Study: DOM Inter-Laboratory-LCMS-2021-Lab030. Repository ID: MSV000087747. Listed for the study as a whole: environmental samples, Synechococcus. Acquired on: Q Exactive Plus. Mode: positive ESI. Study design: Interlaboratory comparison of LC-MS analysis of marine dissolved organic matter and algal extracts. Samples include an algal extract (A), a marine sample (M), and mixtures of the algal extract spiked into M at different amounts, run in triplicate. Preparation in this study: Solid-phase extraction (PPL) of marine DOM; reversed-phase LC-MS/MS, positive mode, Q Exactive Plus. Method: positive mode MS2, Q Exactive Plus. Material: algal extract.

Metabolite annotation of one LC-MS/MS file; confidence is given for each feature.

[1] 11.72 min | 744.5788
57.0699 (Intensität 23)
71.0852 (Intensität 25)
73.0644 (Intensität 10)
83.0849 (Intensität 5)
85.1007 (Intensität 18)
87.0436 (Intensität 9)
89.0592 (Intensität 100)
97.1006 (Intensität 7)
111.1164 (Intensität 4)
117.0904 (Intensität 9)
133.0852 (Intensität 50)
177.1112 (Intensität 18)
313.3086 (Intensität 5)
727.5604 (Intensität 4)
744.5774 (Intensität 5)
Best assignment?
C38H82NO12+; most likely C38H78O12 as [M+NH4]+. No structure assigned.
Structure candidates for C38H78O12 [M+NH4]+, most likely first: CCCCCCCCCCCCCCCCOCCOCCOCCOCCOCCOCCOCCOCCOCCOCCOCCO: 0.44 | not listed: 0.56
Annotated peaks: 57.0699: C4H9+ | 71.0852: C5H11+ | 73.0644: C4H9O+ | 83.0849: C6H11+ | 85.1007: C6H13+ | 87.0436: C4H7O2+ | 89.0592: C4H9O2+ | 97.1006: C7H13+ | 111.1164: C8H15+ | 117.0904: C6H13O2+ | 133.0852: C6H13O3+ | 177.1112: C8H17O4+ | 313.3086: C20H41O2+ | 744.5774: C38H82NO12+ precursor

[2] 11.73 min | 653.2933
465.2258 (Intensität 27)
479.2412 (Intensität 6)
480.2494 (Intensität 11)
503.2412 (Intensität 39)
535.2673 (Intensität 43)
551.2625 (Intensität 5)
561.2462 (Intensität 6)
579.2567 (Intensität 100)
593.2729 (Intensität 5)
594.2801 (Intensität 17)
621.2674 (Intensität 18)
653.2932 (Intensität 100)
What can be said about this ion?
C37H41N4O7+; most likely C37H40N4O7 as [M+H]+. No structure assigned. Class: Tetrapyrroles and derivatives.
Structure candidates for C37H40N4O7 [M+H]+, most likely first: C=Cc1c(C)c2cc3nc(c4c5nc(cc6[nH]c(cc1[nH]2)c(C)c6CC)C(C)=C5C(=O)OC4(OC)C(=O)OC)C(CCC(=O)OC)C3C: 0.30 | C=Cc1c2[nH]c(c1C)C=C1N=C(C(=C(O)C(=O)OC)C3=NC(=CC4=NC(=C2)C(C)=C4CC)C(C)=C3C(=O)OC)C(CCC(=O)OC)C1C: 0.24 | CCC1=C(C=O)c2cc3[nH]c(cc4nc(c5c6[nH]c(cc1n2)c(C)c6C(=O)C5(OC)C(=O)OC)C(CCC(=O)OC)C4C)c(C)c3CC (in silico): 0.03 | not listed: 0.43
Annotated peaks: 551.2625: C33H35N4O4+ | 561.2462: C34H33N4O4+ loss of C3H8O3 | 579.2567: C34H35N4O5+ loss of C3H6O2 | 593.2729: C35H37N4O5+ loss of C2H4O2 | 621.2674: C36H37N4O6+ loss of CH4O | 653.2932: C37H41N4O7+ precursor

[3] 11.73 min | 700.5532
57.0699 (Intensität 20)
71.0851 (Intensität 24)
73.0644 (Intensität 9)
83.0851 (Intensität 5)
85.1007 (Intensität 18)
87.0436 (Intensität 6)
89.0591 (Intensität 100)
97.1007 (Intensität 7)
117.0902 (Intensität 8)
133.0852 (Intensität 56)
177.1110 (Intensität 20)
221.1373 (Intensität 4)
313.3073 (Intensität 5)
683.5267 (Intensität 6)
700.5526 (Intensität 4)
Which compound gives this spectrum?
C36H78NO11+; most likely C36H74O11 as [M+NH4]+. No structure assigned. Class: Organooxygen compounds.
Structure candidates for C36H74O11 [M+NH4]+, most likely first: CCCCCCCCCCCCCCCCOCCOCCOCCOCCOCCOCCOCCOCCOCCOCCO: 0.51 | not listed: 0.49
Annotated peaks: 57.0699: C4H9+ | 71.0851: C5H11+ | 73.0644: C4H9O+ | 83.0851: C6H11+ | 85.1007: C6H13+ | 87.0436: C4H7O2+ | 89.0591: C4H9O2+ | 97.1007: C7H13+ | 117.0902: C6H13O2+ | 133.0852: C6H13O3+ | 177.1110: C8H17O4+ | 221.1373: C10H21O5+ | 313.3073: C20H41O2+ | 683.5267: C36H75O11+ loss of NH3 | 700.5526: C36H78NO11+ precursor

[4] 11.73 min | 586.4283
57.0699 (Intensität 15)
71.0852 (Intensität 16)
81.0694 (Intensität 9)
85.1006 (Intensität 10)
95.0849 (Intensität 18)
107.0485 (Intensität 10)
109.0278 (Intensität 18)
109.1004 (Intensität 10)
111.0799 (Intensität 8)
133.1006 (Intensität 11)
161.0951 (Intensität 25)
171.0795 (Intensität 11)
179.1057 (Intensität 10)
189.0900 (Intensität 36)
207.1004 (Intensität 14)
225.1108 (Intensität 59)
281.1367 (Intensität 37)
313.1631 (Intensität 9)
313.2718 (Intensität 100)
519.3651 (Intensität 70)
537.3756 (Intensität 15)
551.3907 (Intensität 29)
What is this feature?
C32H60NO8+; most likely C32H56O8 as [M+NH4]+. No structure assigned. Class: Glycerolipids.
Annotated peaks: 57.0699: C4H9+ | 71.0852: C5H11+ | 81.0694: C6H9+ | 85.1006: C6H13+ | 95.0849: C7H11+ | 107.0485: C7H7O+ | 109.0278: C6H5O2+ | 109.1004: C8H13+ | 111.0799: C7H11O+ | 133.1006: C10H13+ | 161.0951: C11H13O+ | 171.0795: C12H11O+ | 179.1057: C11H15O2+ | 189.0900: C12H13O2+ | 207.1004: C12H15O3+ | 225.1108: C12H17O4+ | 281.1367: C15H21O5+ | 313.1631: C16H25O6+ | 313.2718: C19H37O3+ | 519.3651: C31H51O6+ loss of CH9NO2 | 537.3756: C31H53O7+ loss of CH7NO | 551.3907: C32H55O7+ loss of H2O + NH3

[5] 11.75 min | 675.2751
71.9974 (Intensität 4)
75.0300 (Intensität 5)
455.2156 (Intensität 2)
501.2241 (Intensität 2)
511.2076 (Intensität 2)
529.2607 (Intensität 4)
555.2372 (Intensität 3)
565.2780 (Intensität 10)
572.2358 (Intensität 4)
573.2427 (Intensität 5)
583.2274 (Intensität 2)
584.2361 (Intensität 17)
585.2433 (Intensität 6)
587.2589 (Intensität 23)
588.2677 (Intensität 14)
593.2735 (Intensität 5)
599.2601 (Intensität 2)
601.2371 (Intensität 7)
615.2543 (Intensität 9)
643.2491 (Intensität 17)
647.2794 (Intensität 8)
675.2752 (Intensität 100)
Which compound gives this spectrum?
C37H40N4NaO7+; most likely C37H40N4O7 as [M+Na]+. No structure assigned. Class: Tetrapyrroles and derivatives.
Structure candidates for C37H40N4O7 [M+Na]+, most likely first: C=Cc1c(C)c2cc3nc(c4c5nc(cc6[nH]c(cc1[nH]2)c(C)c6CC)C(C)=C5C(=O)OC4(OC)C(=O)OC)C(CCC(=O)OC)C3C: 0.16 | C=Cc1c(C)c2cc3nc(c(C(=O)C(=O)OC)c4nc(cc5[nH]c(cc1[nH]2)c(C)c5CC)C(C)=C4C(=O)OC)C(CCC(=O)OC)C3C (in silico): 0.04 | not listed: 0.80
Annotated peaks: 555.2372: C35H31N4O3+ | 565.2780: C34H37N4O4+ | 573.2427: C33H34N4NaO4+ | 583.2274: C34H32N4NaO4+ loss of C3H8O3 | 585.2433: C34H34N4NaO4+ loss of C3H6O3 | 587.2589: C34H36N4NaO4+ loss of C3H4O3 | 593.2735: C35H37N4O5+ loss of C2H3NaO2 | 601.2371: C34H34N4NaO5+ loss of C3H6O2 | 615.2543: C35H36N4NaO5+ loss of C2H4O2 | 643.2491: C36H36N4NaO6+ loss of CH4O | 647.2794: C36H40N4NaO6+ loss of CO | 675.2752: C37H40N4NaO7+ precursor

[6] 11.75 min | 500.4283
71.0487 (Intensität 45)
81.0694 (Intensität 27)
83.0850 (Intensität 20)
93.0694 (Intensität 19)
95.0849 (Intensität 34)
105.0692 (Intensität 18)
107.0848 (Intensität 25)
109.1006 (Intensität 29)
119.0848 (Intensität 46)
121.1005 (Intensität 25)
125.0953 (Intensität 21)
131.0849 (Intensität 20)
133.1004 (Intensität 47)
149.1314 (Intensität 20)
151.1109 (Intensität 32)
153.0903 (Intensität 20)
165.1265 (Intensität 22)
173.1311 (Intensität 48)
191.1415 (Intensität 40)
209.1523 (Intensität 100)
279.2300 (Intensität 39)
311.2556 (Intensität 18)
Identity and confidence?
Level 4: C29H58NO5+.
Annotated peaks: 71.0487: C4H7O+ | 81.0694: C6H9+ | 83.0850: C6H11+ | 93.0694: C7H9+ | 95.0849: C7H11+ | 105.0692: C8H9+ | 107.0848: C8H11+ | 109.1006: C8H13+ | 119.0848: C9H11+ | 121.1005: C9H13+ | 125.0953: C8H13O+ | 131.0849: C10H11+ | 133.1004: C10H13+ | 149.1314: C11H17+ | 151.1109: C10H15O+ | 153.0903: C9H13O2+ | 165.1265: C11H17O+ | 173.1311: C13H17+ | 191.1415: C13H19O+ | 209.1523: C13H21O2+ | 311.2556: C19H35O3+

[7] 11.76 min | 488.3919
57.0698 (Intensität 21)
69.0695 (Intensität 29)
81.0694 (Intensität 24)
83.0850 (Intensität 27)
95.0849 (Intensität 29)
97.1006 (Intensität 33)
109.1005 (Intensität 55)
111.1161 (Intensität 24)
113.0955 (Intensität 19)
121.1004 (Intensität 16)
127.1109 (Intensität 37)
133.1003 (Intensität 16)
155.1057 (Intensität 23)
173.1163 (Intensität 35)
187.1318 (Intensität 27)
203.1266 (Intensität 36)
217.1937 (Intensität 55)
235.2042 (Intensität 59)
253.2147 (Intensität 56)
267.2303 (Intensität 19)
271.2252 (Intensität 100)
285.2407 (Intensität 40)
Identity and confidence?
The ion is C27H54NO6+.
Annotated peaks: 57.0698: C4H9+ | 69.0695: C5H9+ | 81.0694: C6H9+ | 83.0850: C6H11+ | 95.0849: C7H11+ | 97.1006: C7H13+ | 109.1005: C8H13+ | 111.1161: C8H15+ | 113.0955: C7H13O+ | 121.1004: C9H13+ | 127.1109: C8H15O+ | 133.1003: C10H13+ | 155.1057: C9H15O2+ | 173.1163: C9H17O3+ | 187.1318: C10H19O3+ | 203.1266: C10H19O4+ | 217.1937: C16H25+ | 235.2042: C16H27O+ | 253.2147: C16H29O2+ | 267.2303: C17H31O2+ | 271.2252: C16H31O3+ | 285.2407: C17H33O3+

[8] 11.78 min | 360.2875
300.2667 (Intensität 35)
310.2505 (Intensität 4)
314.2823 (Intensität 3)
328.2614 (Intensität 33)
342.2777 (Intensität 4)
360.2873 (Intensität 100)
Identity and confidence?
The ion is C23H38NO2+.
Annotated peaks: 300.2667: C21H34N+ loss of C2H4O2 | 310.2505: C22H32N+ loss of CH6O2 | 314.2823: C22H36N+ loss of CH2O2 | 328.2614: C22H34NO+ loss of CH4O | 342.2777: C23H36NO+ loss of H2O | 360.2873: C23H38NO2+ precursor

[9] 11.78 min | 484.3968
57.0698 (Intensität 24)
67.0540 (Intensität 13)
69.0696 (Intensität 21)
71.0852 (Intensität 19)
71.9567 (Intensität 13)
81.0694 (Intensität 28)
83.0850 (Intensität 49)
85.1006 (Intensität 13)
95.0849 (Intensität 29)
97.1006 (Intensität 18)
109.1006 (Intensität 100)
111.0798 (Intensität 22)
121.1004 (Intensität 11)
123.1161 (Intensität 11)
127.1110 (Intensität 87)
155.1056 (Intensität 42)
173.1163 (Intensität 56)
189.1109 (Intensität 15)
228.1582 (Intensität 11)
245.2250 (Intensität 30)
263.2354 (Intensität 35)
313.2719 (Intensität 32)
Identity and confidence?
C28H54NO5+; most likely C28H50O5 as [M+NH4]+. No structure assigned. Class: Fatty Acyls.
Annotated peaks: 57.0698: C4H9+ | 67.0540: C5H7+ | 69.0696: C5H9+ | 71.0852: C5H11+ | 81.0694: C6H9+ | 83.0850: C6H11+ | 85.1006: C6H13+ | 95.0849: C7H11+ | 97.1006: C7H13+ | 109.1006: C8H13+ | 111.0798: C7H11O+ | 121.1004: C9H13+ | 123.1161: C9H15+ | 127.1110: C8H15O+ | 155.1056: C9H15O2+ | 173.1163: C9H17O3+ | 189.1109: C9H17O4+ | 228.1582: C12H22NO3+ | 245.2250: C18H29+ | 263.2354: C18H31O+ | 313.2719: C19H37O3+

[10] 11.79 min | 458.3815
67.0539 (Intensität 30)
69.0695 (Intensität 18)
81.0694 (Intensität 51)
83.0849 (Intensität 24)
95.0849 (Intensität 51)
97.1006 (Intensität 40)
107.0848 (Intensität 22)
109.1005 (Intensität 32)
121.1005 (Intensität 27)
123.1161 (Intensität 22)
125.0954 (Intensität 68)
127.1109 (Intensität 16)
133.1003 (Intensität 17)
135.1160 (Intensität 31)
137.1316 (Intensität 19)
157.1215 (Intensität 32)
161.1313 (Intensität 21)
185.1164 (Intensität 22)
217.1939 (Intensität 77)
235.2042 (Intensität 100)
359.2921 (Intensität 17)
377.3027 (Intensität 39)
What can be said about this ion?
C26H52NO5+; most likely C26H48O5 as [M+NH4]+. No structure assigned.
Annotated peaks: 67.0539: C5H7+ | 69.0695: C5H9+ | 81.0694: C6H9+ | 83.0849: C6H11+ | 95.0849: C7H11+ | 97.1006: C7H13+ | 107.0848: C8H11+ | 109.1005: C8H13+ | 121.1005: C9H13+ | 123.1161: C9H15+ | 125.0954: C8H13O+ | 127.1109: C8H15O+ | 133.1003: C10H13+ | 135.1160: C10H15+ | 137.1316: C10H17+ | 157.1215: C9H17O2+ | 161.1313: C12H17+ | 185.1164: C10H17O3+ | 217.1939: C16H25+ | 235.2042: C16H27O+ | 359.2921: C24H39O2+ loss of C2H13NO3 | 377.3027: C24H41O3+ loss of C2H11NO2

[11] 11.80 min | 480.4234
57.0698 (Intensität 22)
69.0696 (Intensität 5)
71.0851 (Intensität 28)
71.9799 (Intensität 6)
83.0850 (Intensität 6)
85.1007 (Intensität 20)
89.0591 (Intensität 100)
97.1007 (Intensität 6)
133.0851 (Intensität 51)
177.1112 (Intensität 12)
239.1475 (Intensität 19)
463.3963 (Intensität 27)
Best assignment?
C26H58NO6+; most likely C26H54O6 as [M+NH4]+. No structure assigned. Class: Organooxygen compounds.
Structure candidates for C26H54O6 [M+NH4]+, most likely first: 2-[2-[2-[2-(2-hexadecoxyethoxy)ethoxy]ethoxy]ethoxy]ethanol, CCCCCCCCCCCCCCCCOCCOCCOCCOCCOCCO: 0.48 | not listed: 0.52
Annotated peaks: 57.0698: C4H9+ | 69.0696: C5H9+ | 71.0851: C5H11+ | 83.0850: C6H11+ | 85.1007: C6H13+ | 97.1007: C7H13+ | 239.1475: C10H23O6+ | 463.3963: C26H55O6+ loss of NH3

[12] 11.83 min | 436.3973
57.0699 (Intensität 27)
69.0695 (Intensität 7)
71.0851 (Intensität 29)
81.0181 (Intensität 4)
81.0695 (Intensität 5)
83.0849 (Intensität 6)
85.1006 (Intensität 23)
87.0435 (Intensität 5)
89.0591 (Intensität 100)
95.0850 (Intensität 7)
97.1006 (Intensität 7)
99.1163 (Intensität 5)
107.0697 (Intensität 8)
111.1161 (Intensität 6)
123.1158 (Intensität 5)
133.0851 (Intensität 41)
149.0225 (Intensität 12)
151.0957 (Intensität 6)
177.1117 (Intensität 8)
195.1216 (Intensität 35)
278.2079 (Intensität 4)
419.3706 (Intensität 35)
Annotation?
C24H54NO5+; most likely C24H50O5 as [M+NH4]+. No structure assigned. Class: Organooxygen compounds.
Structure candidates for C24H50O5 [M+NH4]+, most likely first: 2-[2-[2-(2-hexadecoxyethoxy)ethoxy]ethoxy]ethanol, CCCCCCCCCCCCCCCCOCCOCCOCCOCCO: 0.43 | not listed: 0.57
Annotated peaks: 57.0699: C4H9+ | 69.0695: C5H9+ | 71.0851: C5H11+ | 81.0181: CH5O4+ | 81.0695: C6H9+ | 83.0849: C6H11+ | 85.1006: C6H13+ | 87.0435: C4H7O2+ | 95.0850: C7H11+ | 97.1006: C7H13+ | 99.1163: C7H15+ | 107.0697: C4H11O3+ | 111.1161: C8H15+ | 123.1158: C9H15+ | 151.0957: C6H15O4+ | 195.1216: C8H19O5+ | 419.3706: C24H51O5+ loss of NH3

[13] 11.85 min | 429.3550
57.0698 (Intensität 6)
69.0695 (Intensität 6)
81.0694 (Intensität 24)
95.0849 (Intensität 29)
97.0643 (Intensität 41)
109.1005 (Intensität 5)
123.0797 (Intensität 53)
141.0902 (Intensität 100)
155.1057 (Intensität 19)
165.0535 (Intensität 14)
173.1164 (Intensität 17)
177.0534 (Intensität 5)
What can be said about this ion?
C25H49O5+; most likely C25H48O5 as [M+H]+. No structure assigned.
Annotated peaks: 57.0698: C4H9+ | 69.0695: C5H9+ | 81.0694: C6H9+ | 95.0849: C7H11+ | 97.0643: C6H9O+ | 109.1005: C8H13+ | 123.0797: C8H11O+ | 141.0902: C8H13O2+ | 155.1057: C9H15O2+ | 173.1164: C9H17O3+

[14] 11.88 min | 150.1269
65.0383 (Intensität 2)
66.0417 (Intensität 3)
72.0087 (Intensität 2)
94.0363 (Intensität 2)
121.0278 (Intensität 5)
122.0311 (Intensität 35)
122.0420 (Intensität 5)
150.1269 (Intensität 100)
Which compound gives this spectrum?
Unknown.

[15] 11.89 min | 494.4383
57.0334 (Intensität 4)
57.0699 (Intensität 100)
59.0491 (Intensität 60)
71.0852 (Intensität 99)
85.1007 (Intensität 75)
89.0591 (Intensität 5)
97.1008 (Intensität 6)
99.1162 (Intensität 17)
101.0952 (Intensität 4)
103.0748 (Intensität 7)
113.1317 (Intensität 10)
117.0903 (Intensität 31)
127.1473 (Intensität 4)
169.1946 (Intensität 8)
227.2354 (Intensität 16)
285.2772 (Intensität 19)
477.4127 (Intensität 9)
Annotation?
C27H60NO6+; most likely C27H56O6 as [M+NH4]+. No structure assigned. Class: Organooxygen compounds.
Structure candidates for C27H56O6 [M+NH4]+, most likely first: CCCCCCCCCCCCOCC(C)OCC(C)OCC(C)OCC(C)OCC(C)O (in silico): 0.19 | CCCCCCCCCCCCOC(C)COC(C)COC(C)COC(C)COC(C)CO: 0.12 | not listed: 0.69
Annotated peaks: 57.0334: C3H5O+ | 57.0699: C4H9+ | 59.0491: C3H7O+ | 71.0852: C5H11+ | 85.1007: C6H13+ | 97.1008: C7H13+ | 99.1162: C7H15+ | 101.0952: C6H13O+ | 103.0748: C5H11O2+ | 113.1317: C8H17+ | 117.0903: C6H13O2+ | 127.1473: C9H19+ | 169.1946: C12H25+ | 227.2354: C15H31O+ | 477.4127: C27H57O6+ loss of NH3

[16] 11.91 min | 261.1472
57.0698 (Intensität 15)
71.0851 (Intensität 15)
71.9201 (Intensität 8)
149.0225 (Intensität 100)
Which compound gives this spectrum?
The ion is C16H21O3+.
Annotated peaks: 57.0698: C4H9+ | 71.0851: C5H11+ | 149.0225: C8H5O3+

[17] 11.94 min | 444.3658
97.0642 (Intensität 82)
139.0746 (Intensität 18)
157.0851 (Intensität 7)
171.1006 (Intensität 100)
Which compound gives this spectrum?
The ion is C25H50NO5+. Class: Fatty Acyls.
Annotated peaks: 97.0642: C6H9O+ | 139.0746: C8H11O2+ | 157.0851: C8H13O3+ | 171.1006: C9H15O3+

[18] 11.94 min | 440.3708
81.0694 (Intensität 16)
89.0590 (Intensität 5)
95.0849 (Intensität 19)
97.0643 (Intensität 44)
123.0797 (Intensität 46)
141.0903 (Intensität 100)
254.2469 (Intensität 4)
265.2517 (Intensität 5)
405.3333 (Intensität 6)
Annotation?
The ion is C26H50NO4+.
Annotated peaks: 81.0694: C6H9+ | 95.0849: C7H11+ | 97.0643: C6H9O+ | 123.0797: C8H11O+ | 141.0903: C8H13O2+ | 254.2469: C16H32NO+ | 265.2517: C18H33O+ | 405.3333: C26H45O3+ loss of H2O + NH3

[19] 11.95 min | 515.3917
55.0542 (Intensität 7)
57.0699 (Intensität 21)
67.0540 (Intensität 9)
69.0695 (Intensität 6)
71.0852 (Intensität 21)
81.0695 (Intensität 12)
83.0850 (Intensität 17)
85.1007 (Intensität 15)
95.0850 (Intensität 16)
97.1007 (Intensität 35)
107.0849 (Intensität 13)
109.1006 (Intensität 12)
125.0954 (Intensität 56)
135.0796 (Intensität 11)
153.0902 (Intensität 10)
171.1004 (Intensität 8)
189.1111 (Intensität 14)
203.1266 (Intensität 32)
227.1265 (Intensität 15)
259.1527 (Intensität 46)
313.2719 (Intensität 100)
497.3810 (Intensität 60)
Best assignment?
C29H55O7+; most likely C29H54O7 as [M+H]+. No structure assigned. Class: Glycerolipids.
Structure candidates for C29H54O7 [M+H]+, most likely first: CCCCCCCCCCCCCCCC(=O)OCC(CO)OC(=O)CCCCCCCC(=O)OC (in silico): 0.06 | CCCCCCCCCCCCCCCC(=O)OC(CO)COC(=O)CCCCCCCC(=O)OC (in silico): 0.05 | not listed: 0.89
Annotated peaks: 55.0542: C4H7+ | 57.0699: C4H9+ | 67.0540: C5H7+ | 69.0695: C5H9+ | 71.0852: C5H11+ | 81.0695: C6H9+ | 83.0850: C6H11+ | 85.1007: C6H13+ | 95.0850: C7H11+ | 97.1007: C7H13+ | 107.0849: C8H11+ | 109.1006: C8H13+ | 125.0954: C8H13O+ | 135.0796: C9H11O+ | 153.0902: C9H13O2+ | 171.1004: C9H15O3+ | 189.1111: C9H17O4+ | 203.1266: C10H19O4+ | 227.1265: C12H19O4+ | 259.1527: C13H23O5+ | 313.2719: C19H37O3+ | 497.3810: C29H53O6+ loss of H2O

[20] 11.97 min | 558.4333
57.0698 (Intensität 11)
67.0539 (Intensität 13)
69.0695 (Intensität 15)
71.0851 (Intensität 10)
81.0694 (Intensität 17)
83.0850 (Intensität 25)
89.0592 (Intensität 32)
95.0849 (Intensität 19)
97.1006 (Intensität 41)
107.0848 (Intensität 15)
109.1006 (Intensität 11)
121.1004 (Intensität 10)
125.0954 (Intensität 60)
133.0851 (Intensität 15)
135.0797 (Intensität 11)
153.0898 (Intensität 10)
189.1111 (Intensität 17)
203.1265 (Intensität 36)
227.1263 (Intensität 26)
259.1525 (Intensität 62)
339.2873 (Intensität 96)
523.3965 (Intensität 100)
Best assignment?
The ion is C31H60NO7+. Class: Glycerolipids.
Annotated peaks: 57.0698: C4H9+ | 67.0539: C5H7+ | 69.0695: C5H9+ | 71.0851: C5H11+ | 81.0694: C6H9+ | 83.0850: C6H11+ | 95.0849: C7H11+ | 97.1006: C7H13+ | 107.0848: C8H11+ | 109.1006: C8H13+ | 121.1004: C9H13+ | 125.0954: C8H13O+ | 135.0797: C9H11O+ | 153.0898: C9H13O2+ | 189.1111: C9H17O4+ | 203.1265: C10H19O4+ | 227.1263: C12H19O4+ | 259.1525: C13H23O5+ | 339.2873: C21H39O3+ | 523.3965: C31H55O6+ loss of H2O + NH3

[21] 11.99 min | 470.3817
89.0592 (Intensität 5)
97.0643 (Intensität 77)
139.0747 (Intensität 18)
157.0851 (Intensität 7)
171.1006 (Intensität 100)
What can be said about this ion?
The ion is C27H52NO5+.
Annotated peaks: 97.0643: C6H9O+ | 139.0747: C8H11O2+ | 157.0851: C8H13O3+ | 171.1006: C9H15O3+

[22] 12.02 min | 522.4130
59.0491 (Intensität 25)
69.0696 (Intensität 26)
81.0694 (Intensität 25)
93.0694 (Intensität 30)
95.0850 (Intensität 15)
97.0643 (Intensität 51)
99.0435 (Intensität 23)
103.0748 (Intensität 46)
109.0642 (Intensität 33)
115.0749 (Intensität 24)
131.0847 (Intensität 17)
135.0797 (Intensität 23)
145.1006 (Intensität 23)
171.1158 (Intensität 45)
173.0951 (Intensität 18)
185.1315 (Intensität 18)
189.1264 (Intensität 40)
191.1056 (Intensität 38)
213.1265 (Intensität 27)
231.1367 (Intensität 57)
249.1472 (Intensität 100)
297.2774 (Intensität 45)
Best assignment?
Level 4: C31H56NO5+.
Annotated peaks: 59.0491: C3H7O+ | 69.0696: C5H9+ | 81.0694: C6H9+ | 93.0694: C7H9+ | 95.0850: C7H11+ | 97.0643: C6H9O+ | 99.0435: C5H7O2+ | 103.0748: C5H11O2+ | 109.0642: C7H9O+ | 115.0749: C6H11O2+ | 131.0847: C10H11+ | 135.0797: C9H11O+ | 145.1006: C11H13+ | 171.1158: C13H15+ | 173.0951: C12H13O+ | 185.1315: C14H17+ | 189.1264: C13H17O+ | 191.1056: C12H15O2+ | 213.1265: C15H17O+ | 231.1367: C15H19O2+ | 249.1472: C15H21O3+ | 297.2774: C19H37O2+

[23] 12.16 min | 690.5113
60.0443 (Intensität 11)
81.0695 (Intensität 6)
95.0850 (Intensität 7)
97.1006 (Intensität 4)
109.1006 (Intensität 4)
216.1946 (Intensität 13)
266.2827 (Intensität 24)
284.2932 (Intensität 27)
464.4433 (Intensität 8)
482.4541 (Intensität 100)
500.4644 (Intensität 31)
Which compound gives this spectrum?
The ion is C37H72NO10+. Class: Sphingolipids.
Annotated peaks: 60.0443: C2H6NO+ | 81.0695: C6H9+ | 95.0850: C7H11+ | 97.1006: C7H13+ | 109.1006: C8H13+ | 216.1946: C12H26NO2+ | 266.2827: C18H36N+ | 284.2932: C18H38NO+ | 464.4433: C30H58NO2+ | 482.4541: C30H60NO3+ | 500.4644: C30H62NO4+

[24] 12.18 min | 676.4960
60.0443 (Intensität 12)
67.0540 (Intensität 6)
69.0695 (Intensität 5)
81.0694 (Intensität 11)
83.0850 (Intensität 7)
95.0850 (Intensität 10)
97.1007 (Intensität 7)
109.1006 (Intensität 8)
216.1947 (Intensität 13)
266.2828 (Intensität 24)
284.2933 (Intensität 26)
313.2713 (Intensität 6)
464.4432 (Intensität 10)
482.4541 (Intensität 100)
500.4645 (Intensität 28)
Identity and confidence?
C36H70NO10+; most likely C36H69NO10 as [M+H]+. No structure assigned.
Structure candidates for C36H69NO10 [M+H]+, most likely first: CCCCCCCCCCCCCCCC(O)C(COC1OC(C(=O)O)C(O)C(O)C1O)NC(=O)C(O)CCCCCCCCCC (in silico): 0.19 | not listed: 0.81
Annotated peaks: 60.0443: C2H6NO+ | 67.0540: C5H7+ | 69.0695: C5H9+ | 81.0694: C6H9+ | 83.0850: C6H11+ | 95.0850: C7H11+ | 97.1007: C7H13+ | 109.1006: C8H13+ | 216.1947: C12H26NO2+ | 266.2828: C18H36N+ | 284.2933: C18H38NO+ | 313.2713: C19H37O3+ | 464.4432: C30H58NO2+ | 482.4541: C30H60NO3+ | 500.4645: C30H62NO4+

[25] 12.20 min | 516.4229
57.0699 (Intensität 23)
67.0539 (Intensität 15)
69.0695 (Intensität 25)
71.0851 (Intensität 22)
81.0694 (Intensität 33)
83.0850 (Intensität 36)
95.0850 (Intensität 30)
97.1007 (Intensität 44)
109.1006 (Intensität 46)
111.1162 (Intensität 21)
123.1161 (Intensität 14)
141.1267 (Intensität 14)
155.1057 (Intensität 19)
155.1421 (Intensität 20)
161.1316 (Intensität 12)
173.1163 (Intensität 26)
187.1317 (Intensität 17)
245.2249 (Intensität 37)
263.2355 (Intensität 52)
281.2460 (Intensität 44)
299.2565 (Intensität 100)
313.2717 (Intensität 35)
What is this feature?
C29H58NO6+; most likely C29H54O6 as [M+NH4]+. No structure assigned.
Annotated peaks: 57.0699: C4H9+ | 67.0539: C5H7+ | 69.0695: C5H9+ | 71.0851: C5H11+ | 81.0694: C6H9+ | 83.0850: C6H11+ | 95.0850: C7H11+ | 97.1007: C7H13+ | 109.1006: C8H13+ | 111.1162: C8H15+ | 123.1161: C9H15+ | 141.1267: C9H17O+ | 155.1057: C9H15O2+ | 155.1421: C10H19O+ | 161.1316: C12H17+ | 173.1163: C9H17O3+ | 187.1317: C10H19O3+ | 245.2249: C18H29+ | 263.2355: C18H31O+ | 281.2460: C18H33O2+ | 299.2565: C18H35O3+ | 313.2717: C19H37O3+
